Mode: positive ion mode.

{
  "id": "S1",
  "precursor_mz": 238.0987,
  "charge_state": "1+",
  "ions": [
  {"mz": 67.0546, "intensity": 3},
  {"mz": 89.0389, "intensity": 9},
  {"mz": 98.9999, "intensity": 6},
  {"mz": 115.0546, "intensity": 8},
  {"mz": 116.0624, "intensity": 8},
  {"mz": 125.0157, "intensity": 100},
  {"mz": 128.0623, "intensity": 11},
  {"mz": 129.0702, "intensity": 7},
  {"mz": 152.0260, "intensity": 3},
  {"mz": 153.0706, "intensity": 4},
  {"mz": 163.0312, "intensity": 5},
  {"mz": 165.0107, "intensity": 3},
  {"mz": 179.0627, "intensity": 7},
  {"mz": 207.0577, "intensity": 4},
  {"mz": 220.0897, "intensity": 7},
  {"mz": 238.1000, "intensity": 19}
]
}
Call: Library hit: Ketamine; C13H16ClNO; [M+H]+; CNC1(c2ccccc2Cl)CCCCC1=O. Class: Benzene and substituted derivatives. tR 13.6 min. Energy setting: 53.

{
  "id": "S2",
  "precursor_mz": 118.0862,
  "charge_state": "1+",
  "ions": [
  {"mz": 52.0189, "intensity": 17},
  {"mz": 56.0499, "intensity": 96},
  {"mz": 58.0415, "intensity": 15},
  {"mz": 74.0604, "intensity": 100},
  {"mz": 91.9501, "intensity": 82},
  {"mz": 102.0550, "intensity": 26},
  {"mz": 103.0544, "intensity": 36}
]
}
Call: Composition C5H12NO2+; not identified further. tR 13.6 min. Energy setting: 53.

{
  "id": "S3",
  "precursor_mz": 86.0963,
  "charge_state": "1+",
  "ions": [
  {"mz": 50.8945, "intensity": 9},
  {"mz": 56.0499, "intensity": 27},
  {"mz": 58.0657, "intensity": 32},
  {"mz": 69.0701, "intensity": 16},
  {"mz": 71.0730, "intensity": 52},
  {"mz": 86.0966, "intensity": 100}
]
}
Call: Composition C5H12N+; not identified further. tR 13.6 min. Energy setting: 53.

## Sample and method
Sample origin: Rattus norvegicus
Mass spectrometer: Thermo Q Exactive Orbitrap
Run details: health: control (group housed); material: serum; time: 3 weeks treatment; treatment: fluoxetine; dose: 15 mg/kg/day; chromatography: HILIC; SeQuant ZIC-HILIC (150 x 2.1mm,5um)
Dataset: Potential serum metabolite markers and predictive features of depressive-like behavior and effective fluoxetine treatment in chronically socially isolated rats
